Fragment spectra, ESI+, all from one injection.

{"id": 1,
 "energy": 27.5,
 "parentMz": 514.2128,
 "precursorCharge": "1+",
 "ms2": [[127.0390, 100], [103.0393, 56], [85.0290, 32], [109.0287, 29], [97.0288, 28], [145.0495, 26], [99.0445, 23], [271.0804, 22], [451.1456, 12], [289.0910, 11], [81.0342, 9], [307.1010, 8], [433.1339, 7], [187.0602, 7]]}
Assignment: Fragments: 145.0495 C6H9O4+, 127.0390 C6H7O3+, 109.0287 C6H5O2+, 103.0393 C4H7O3+, 97.0288 C5H5O2+, 85.0290 C4H5O2+. C20H36NO14+; most likely C20H32O14 as [M+NH4]+. No structure assigned. (p = 0.96).

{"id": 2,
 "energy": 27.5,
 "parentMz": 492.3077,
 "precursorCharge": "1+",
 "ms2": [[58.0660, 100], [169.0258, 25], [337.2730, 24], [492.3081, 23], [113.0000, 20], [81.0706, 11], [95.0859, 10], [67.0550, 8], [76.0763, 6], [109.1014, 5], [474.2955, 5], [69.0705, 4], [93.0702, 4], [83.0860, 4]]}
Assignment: C24H47NO7P+; most likely C24H46NO7P as [M+H]+. No structure assigned. Likely class: Glycerophospholipids. (p = 0.91).
Possible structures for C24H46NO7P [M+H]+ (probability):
0.16 CCCCCC=CCC=CCCCCCCCC(=O)OCC(O)COP(=O)(O)OCCNC (in silico)
0.06 CCCCCC=CCC=CCCCCCCCC(=O)OC(CO)COP(=O)(O)OCCNC (in silico)
0.78 none of these

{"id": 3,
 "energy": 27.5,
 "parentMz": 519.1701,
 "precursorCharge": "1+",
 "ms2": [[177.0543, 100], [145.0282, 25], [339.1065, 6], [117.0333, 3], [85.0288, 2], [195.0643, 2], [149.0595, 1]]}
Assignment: The ion is C22H31O14+. (p = 1.00).

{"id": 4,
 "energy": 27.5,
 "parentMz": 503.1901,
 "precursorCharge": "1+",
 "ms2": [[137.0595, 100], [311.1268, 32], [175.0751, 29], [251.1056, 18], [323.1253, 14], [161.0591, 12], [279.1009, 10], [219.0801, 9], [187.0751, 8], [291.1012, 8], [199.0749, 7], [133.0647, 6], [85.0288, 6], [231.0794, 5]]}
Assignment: Assigned ions: 311.1268 C19H19O4+, 137.0595 C8H9O2+. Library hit: Dehydrodiconiferyl alcohol 4-O-beta-D-glucopyranoside; C26H32O11; [M+H-H2O]+; O(C)c1cc(C2Oc3c(OC)cc(C=CCO)cc3C2CO)ccc1OC1OC(CO)C(O)C(O)C1O. Isomers are not excluded. (Phenylpropanoids and polyketides / 2-arylbenzofuran flavonoids).

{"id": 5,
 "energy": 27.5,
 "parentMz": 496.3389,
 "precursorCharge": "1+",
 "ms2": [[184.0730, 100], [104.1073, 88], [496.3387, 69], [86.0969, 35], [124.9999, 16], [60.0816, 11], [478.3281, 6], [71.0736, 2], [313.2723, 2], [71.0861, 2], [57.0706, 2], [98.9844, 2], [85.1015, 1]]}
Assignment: Fragments are those of a lysophosphatidylcholine. Mass fits LPC 16:0, C24H50NO7P, as [M+H]+.

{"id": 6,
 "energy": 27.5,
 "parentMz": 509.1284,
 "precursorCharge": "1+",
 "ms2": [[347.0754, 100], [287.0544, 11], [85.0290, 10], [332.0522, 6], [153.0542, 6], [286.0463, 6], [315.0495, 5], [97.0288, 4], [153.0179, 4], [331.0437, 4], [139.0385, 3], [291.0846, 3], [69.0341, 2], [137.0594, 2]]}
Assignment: Main product ions: 347.0754 C17H15O8+, 287.0544 C15H11O6+, 85.0290 C4H5O2+. C23H25O13+; most likely C23H24O13 as [M+H]+. No structure assigned. Likely class: Flavonoids. (p = 1.00).
Possible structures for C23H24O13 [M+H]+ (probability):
0.30 Syringetin-3-O-glucoside, COc1cc(-c2oc3cc(O)cc(O)c3c(=O)c2OC2OC(CO)C(O)C(O)C2O)cc(OC)c1O
0.70 none of these

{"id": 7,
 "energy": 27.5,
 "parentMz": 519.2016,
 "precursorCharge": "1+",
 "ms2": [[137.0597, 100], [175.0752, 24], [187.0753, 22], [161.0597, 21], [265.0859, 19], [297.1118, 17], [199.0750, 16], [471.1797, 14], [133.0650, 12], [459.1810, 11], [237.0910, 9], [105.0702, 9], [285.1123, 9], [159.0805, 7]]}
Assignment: The ion is C30H31O8+. (p = 0.97).

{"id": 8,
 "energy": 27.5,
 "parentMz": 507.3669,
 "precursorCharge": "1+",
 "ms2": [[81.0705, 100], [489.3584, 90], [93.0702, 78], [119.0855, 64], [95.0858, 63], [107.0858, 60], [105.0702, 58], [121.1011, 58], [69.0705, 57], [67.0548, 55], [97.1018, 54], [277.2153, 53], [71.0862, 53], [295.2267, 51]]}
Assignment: The ion is C30H51O6+. (p = 0.98).

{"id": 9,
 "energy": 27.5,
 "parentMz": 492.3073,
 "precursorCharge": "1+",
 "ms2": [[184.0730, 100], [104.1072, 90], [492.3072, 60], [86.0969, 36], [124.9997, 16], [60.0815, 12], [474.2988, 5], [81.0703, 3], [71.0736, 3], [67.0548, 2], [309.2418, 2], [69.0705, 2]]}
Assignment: LPC 16:2, C24H46NO7P, [M+H]+; lysophosphatidylcholine by its class-specific fragments.

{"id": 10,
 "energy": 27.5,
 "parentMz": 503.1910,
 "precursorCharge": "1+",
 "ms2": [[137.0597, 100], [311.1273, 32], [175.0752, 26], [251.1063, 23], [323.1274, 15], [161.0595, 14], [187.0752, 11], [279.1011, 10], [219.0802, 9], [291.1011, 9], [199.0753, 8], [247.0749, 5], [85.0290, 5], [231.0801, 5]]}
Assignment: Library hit: Dehydrodiconiferyl alcohol 4-O-beta-D-glucopyranoside; C26H32O11; [M+H-H2O]+; COc1cc(C2Oc3c(OC)cc(C=CCO)cc3C2CO)ccc1OC1OC(CO)C(O)C(O)C1O. No standard was run, so an isomer is possible.

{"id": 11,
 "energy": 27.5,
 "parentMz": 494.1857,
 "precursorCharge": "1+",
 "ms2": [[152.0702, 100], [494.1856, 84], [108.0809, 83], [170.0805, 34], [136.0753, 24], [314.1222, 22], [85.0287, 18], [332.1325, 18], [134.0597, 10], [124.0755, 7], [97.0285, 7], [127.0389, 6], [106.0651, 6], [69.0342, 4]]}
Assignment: C20H32NO13+; most likely C20H31NO13 as [M+H]+. No structure assigned. (p = 0.98).
Possible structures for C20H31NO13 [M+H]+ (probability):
0.10 Cc1ncc(COC2OC(CO)C(OC3OC(CO)C(O)C(O)C3O)C(O)C2O)c(CO)c1O
0.06 Cc1ncc(COC2(COC3(CO)OC(CO)C(O)C3O)OC(CO)C(O)C2O)c(CO)c1O
0.05 Cc1ncc(CO)c(COC2OC(COC3OC(CO)C(O)C(O)C3O)C(O)C(O)C2O)c1O
0.05 Cc1ncc(COC2OC(CO)C(O)C(O)C2O)c(COC2OC(CO)C(O)C(O)C2O)c1O (in silico)
0.74 none of these

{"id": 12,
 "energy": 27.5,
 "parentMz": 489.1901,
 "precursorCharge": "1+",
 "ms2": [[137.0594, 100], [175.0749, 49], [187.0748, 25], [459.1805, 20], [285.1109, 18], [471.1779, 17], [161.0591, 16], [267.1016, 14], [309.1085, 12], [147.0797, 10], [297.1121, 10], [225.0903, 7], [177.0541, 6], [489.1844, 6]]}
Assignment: The ion is C29H29O7+. (p = 0.99).

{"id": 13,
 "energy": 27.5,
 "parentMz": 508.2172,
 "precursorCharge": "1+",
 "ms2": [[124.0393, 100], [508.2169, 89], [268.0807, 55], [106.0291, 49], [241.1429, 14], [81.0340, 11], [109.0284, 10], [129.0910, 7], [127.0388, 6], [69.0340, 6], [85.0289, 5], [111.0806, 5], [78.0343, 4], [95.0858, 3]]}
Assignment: Fragment formulas: 268.0807 C12H14NO6+, 124.0393 C6H6NO2+, 106.0291 C6H4NO+. The ion is C25H34NO10+. (p = 0.95).

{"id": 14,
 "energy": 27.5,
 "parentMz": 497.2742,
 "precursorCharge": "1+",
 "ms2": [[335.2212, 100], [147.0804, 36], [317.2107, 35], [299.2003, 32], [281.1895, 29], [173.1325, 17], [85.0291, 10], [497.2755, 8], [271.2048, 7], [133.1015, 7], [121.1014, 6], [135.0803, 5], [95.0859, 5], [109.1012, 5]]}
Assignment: Peaks explained: 335.2212 C20H31O4+, 147.0804 C10H11O+. C26H41O9+; most likely C26H40O9 as [M+H]+. No structure assigned. (p = 0.78).

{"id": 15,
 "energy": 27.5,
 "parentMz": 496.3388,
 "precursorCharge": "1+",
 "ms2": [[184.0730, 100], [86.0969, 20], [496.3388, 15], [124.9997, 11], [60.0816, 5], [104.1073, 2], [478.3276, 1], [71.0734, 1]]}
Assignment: Fragment formulas: 184.0730 C5H15NO4P+, 124.9997 C2H6O4P+, 86.0969 C5H12N+, 60.0816 C3H10N+. The ion is C24H51NO7P+. (p = 1.00).

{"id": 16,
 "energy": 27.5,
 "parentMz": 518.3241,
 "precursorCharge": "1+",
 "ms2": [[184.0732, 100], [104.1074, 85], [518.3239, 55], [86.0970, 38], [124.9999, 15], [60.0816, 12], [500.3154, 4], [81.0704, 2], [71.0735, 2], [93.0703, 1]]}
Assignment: [M+H]+ of LPC 18:3, C26H48NO7P (rule-based lipid annotation).

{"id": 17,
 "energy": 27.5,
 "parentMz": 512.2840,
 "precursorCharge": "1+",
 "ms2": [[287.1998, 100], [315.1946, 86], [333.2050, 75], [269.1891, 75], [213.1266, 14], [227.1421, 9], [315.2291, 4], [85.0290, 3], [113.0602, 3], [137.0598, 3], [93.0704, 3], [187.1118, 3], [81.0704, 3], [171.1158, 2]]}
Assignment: Fragments: 333.2050 C20H29O4+, 315.1946 C20H27O3+, 287.1998 C19H27O2+. C26H42NO9+; most likely C26H38O9 as [M+NH4]+. No structure assigned. Likely class: Prenol lipids. (p = 0.95).

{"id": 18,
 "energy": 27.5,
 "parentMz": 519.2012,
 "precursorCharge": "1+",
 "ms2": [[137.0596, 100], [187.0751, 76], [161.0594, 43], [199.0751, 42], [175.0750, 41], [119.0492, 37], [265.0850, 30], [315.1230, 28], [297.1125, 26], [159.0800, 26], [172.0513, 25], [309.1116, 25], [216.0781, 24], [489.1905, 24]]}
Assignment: Main product ions: 187.0751 C12H11O2+, 137.0596 C8H9O2+. The ion is C30H31O8+. (p = 0.97).

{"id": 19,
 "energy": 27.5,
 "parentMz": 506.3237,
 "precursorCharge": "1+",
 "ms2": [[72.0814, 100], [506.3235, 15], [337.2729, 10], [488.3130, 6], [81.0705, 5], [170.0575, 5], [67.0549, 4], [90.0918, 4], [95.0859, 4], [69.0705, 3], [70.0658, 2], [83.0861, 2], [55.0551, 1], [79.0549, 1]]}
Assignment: C25H49NO7P+; most likely C25H48NO7P as [M+H]+. No structure assigned. (p = 0.99).
Possible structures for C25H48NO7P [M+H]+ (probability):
0.23 CCCCCC=CCC=CCCCCCCCC(=O)OC(CO)COP(=O)(O)OCCN(C)C
0.16 CCCCCC=CCC=CCCCCCCCC(=O)OCC(O)COP(=O)(O)OCCN(C)C (in silico)
0.61 none of these

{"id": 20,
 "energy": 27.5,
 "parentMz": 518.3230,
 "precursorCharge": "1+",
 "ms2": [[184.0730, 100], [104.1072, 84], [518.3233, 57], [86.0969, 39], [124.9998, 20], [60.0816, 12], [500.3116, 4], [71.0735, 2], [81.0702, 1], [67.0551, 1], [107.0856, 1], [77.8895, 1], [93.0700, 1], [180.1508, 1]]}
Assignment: Lipid: LPC 18:3 (C26H48NO7P, [M+H]+). The chain is known only by its carbons and double bonds.

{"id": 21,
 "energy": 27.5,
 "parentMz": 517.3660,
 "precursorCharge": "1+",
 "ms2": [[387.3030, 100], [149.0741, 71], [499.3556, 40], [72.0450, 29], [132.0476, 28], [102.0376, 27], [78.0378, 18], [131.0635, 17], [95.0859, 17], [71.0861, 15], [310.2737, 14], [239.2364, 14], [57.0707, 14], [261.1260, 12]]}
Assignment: C27H53N2O5S+; most likely C27H52N2O5S as [M+H]+. No structure assigned. Likely class: Fatty Acyls. (p = 0.97).
Possible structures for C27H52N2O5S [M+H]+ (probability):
0.14 CCCCCCCCCCCCCCCC(=O)SCCNC(=O)CCNC(=O)C(O)C(C)(C)CO (in silico)
0.03 CC(C)CCCCCCCCCCCCC(=O)SCCNC(=O)CCNC(=O)C(O)C(C)(C)CO (in silico)
0.83 none of these

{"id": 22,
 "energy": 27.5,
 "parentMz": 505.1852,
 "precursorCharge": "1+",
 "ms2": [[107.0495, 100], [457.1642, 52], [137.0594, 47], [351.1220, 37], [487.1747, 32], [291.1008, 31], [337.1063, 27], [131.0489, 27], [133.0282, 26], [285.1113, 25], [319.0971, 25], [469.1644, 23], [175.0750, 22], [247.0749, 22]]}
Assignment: The ion is C29H29O8+. (p = 0.91).

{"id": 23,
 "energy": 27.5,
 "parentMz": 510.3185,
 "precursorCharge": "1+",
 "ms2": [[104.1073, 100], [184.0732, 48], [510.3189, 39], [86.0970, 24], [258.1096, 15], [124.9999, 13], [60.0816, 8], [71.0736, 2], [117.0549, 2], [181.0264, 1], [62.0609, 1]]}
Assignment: Fragment formulas: 258.1096 C8H21NO6P+, 184.0732 C5H15NO4P+, 124.9999 C2H6O4P+, 104.1073 C5H14NO+, 86.0970 C5H12N+, 60.0816 C3H10N+. The ion is C24H49NO8P+. Likely class: Glycerophospholipids. (p = 1.00).

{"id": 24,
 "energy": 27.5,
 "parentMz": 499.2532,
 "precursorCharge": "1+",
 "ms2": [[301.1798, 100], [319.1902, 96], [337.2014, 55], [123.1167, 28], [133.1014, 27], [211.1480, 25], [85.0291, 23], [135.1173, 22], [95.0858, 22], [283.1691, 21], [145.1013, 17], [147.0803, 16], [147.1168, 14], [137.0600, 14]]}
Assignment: The ion is C25H39O10+. (p = 0.97).

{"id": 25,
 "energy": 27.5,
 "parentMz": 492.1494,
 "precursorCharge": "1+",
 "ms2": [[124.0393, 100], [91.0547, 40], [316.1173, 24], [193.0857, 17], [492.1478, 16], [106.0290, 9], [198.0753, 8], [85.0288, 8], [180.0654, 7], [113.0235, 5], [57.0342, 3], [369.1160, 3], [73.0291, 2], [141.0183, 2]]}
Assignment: Fragment formulas: 316.1173 C17H18NO5+, 193.0857 C11H13O3+, 124.0393 C6H6NO2+, 91.0547 C7H7+. The ion is C23H26NO11+. Likely class: Organooxygen compounds. (p = 0.92).

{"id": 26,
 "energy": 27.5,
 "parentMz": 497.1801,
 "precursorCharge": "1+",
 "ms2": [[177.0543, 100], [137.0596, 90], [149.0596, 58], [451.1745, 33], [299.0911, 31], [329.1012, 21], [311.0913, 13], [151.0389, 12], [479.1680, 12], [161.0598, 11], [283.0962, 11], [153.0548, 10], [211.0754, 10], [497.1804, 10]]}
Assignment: Main product ions: 177.0543 C10H9O3+, 149.0596 C9H9O2+, 137.0596 C8H9O2+. The ion is C27H29O9+. (p = 0.95).

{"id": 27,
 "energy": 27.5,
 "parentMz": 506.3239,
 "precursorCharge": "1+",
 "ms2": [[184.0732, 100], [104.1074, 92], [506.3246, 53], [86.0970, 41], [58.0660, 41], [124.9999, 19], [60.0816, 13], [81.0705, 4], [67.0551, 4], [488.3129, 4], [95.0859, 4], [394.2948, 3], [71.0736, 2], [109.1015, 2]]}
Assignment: Fragments: 184.0732 C5H15NO4P+, 124.9999 C2H6O4P+, 104.1074 C5H14NO+, 86.0970 C5H12N+, 60.0816 C3H10N+, 58.0660 C3H8N+. Lipid: LPC 17:2 (C25H48NO7P, [M+H]+).

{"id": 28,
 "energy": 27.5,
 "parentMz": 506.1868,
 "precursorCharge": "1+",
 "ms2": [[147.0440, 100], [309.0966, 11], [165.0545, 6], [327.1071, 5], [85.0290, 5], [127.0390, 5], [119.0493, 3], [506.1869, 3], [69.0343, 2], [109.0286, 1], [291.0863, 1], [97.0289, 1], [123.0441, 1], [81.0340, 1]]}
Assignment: C21H32NO13+; most likely C21H28O13 as [M+NH4]+. No structure assigned. Likely class: Cinnamic acids and derivatives. (p = 0.98).
Possible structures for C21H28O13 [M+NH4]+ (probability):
0.20 O=C(C=Cc1ccc(OC2OC(CO)C(O)C(O)C2O)cc1)OC1OC(CO)C(O)C(O)C1O (in silico)
0.80 none of these

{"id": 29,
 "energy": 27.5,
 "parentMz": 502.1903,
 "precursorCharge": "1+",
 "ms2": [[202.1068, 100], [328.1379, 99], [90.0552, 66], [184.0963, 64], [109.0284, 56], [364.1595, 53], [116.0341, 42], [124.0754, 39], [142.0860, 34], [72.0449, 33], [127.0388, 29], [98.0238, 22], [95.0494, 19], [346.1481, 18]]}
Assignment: C22H32NO12+; most likely C22H31NO12 as [M+H]+. No structure assigned. (p = 0.95).

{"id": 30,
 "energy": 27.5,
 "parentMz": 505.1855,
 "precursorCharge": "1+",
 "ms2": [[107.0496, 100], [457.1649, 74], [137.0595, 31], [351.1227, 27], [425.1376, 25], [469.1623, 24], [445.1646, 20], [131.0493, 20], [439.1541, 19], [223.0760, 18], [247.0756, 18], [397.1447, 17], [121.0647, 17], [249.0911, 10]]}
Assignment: The ion is C29H29O8+. (p = 0.94).

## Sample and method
Study organism: Oryza sativa
Mass spectrometer: Q Exactive
Title: Reference metabolome of Oryza sativa, several tissues, redundant spectra removed
